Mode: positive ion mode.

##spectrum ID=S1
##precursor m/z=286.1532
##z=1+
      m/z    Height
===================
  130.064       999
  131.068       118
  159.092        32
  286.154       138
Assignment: Likely formula C16H19N3O2 ([M+H]+, ion C16H20N3O2+). Confidence 0.91. RT = 5.4 min.
Peak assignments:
- m/z 286.154 C16H20N3O2+ (precursor)
- m/z 130.064 C9H8N+

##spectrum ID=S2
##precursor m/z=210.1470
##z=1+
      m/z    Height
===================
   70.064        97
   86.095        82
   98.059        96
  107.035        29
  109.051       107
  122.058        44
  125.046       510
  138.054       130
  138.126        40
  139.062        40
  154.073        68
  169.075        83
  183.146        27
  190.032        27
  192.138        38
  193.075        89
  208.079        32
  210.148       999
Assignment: Likely formula C12H19NO2 ([M+H]+, ion C12H20NO2+). Confidence 0.86. RT = 8.1 min.
Peak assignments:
- m/z 210.148 C12H20NO2+ (precursor)
- m/z 192.138 C12H18NO+
- m/z 138.126 C9H16N+
- m/z 138.054 C7H8NO2+
- m/z 125.046 C6H7NO2+•
- m/z 109.051 C6H7NO+•
- m/z 98.059 C5H8NO+
- m/z 86.095 C5H12N+
- m/z 70.064 C4H8N+
Chance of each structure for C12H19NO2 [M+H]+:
- 0.13 2,5-diethoxy-N-ethylaniline, CCNc1cc(OCC)ccc1OCC
- 0.87 not listed

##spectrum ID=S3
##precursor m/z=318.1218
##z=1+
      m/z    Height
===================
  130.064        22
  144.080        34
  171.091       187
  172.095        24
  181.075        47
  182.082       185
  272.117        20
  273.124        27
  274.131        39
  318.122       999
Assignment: Ion formula C19H16N3O2+; adduct and structure open. Confidence 0.95. RT = 5.9 min.
Peak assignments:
- m/z 318.122 C19H16N3O2+ (precursor)
- m/z 274.131 C18H16N3+
- m/z 273.124 C18H15N3+•
- m/z 272.117 C18H14N3+
- m/z 182.082 C12H10N2+•
- m/z 181.075 C12H9N2+
- m/z 171.091 C11H11N2+
- m/z 144.080 C10H10N+
- m/z 130.064 C9H8N+

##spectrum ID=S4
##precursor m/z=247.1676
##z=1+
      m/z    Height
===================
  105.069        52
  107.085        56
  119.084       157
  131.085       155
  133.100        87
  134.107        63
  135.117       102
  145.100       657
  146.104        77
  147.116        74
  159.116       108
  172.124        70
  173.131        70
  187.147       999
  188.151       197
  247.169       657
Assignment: Ion formula C16H23O2+; adduct and structure open. Confidence 1.00. RT = 11.1 min.
Peak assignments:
- m/z 247.169 C16H23O2+ (precursor)
- m/z 187.147 C14H19+
- m/z 173.131 C13H17+
- m/z 159.116 C12H15+
- m/z 147.116 C11H15+
- m/z 145.100 C11H13+
- m/z 135.117 C10H15+
- m/z 133.100 C10H13+
- m/z 131.085 C10H11+
- m/z 119.084 C9H11+
- m/z 107.085 C8H11+
- m/z 105.069 C8H9+

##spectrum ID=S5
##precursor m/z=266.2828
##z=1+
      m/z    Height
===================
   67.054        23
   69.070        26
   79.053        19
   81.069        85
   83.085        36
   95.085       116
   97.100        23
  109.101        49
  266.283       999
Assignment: Ion formula C18H36N+; adduct and structure open. Confidence 1.00. RT = 11.7 min.
Peak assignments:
- m/z 266.283 C18H36N+ (precursor)
- m/z 109.101 C8H13+
- m/z 97.100 C7H13+
- m/z 95.085 C7H11+
- m/z 83.085 C6H11+
- m/z 81.069 C6H9+
- m/z 79.053 C6H7+
- m/z 69.070 C5H9+
- m/z 67.054 C5H7+

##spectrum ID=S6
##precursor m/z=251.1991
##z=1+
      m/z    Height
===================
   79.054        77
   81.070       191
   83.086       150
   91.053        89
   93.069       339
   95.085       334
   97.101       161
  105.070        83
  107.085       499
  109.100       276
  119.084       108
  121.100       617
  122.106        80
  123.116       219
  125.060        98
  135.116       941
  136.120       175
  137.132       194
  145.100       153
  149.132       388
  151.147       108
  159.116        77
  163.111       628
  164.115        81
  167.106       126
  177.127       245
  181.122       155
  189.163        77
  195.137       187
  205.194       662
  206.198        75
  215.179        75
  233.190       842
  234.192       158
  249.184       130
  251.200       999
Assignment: Likely formula C16H26O2 ([M+H]+, ion C16H27O2+). Confidence 0.82. RT = 12.9 min.
Peak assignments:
- m/z 251.200 C16H27O2+ (precursor)
- m/z 233.190 C16H25O+
- m/z 215.179 C16H23+
- m/z 205.194 C15H25+
- m/z 195.137 C12H19O2+
- m/z 189.163 C14H21+
- m/z 181.122 C11H17O2+
- m/z 177.127 C12H17O+
- m/z 167.106 C10H15O2+
- m/z 163.111 C11H15O+
- m/z 151.147 C11H19+
- m/z 149.132 C11H17+
- m/z 137.132 C10H17+
- m/z 135.116 C10H15+
- m/z 123.116 C9H15+
- m/z 121.100 C9H13+
- m/z 119.084 C9H11+
- m/z 109.100 C8H13+
- m/z 107.085 C8H11+
- m/z 105.070 C8H9+
- m/z 97.101 C7H13+
- m/z 95.085 C7H11+
- m/z 93.069 C7H9+
- m/z 91.053 C7H7+
- m/z 83.086 C6H11+
- m/z 81.070 C6H9+
- m/z 79.054 C6H7+
Chance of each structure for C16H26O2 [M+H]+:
- 0.09 3,7,10,11-tetramethyldodeca-2,4,10-trienoic acid, CC(C=CCC(C)CCC(C)=C(C)C)=CC(=O)O
- 0.07 3,7,11-trimethyltrideca-2,4,10-trienoic acid, CCC(C)=CCCC(C)CC=CC(C)=CC(=O)O
- 0.04 Sclareolide, CC1(C)CCCC2(C)C1CCC1(C)OC(=O)CC12
- 0.80 not listed

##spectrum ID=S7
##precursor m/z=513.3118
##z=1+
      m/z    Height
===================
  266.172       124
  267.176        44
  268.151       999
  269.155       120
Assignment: Ion formula C24H46N2NaO8+; adduct and structure open. Another ion of the same compound would help confirm this. Confidence 0.96. RT = 7.7 min.
Peak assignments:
- m/z 268.151 C12H23NNaO4+

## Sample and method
Organism or sample type: Burkholderia
MS platform: impact
Medium: LB
Time: 48 h
Extract: ethyl acetate
Strain: Burkholderia multivorans ATCC 17616
Study: Burkholderia trimethoprim LB
Keywords: Burkholderia, Trimethoprim
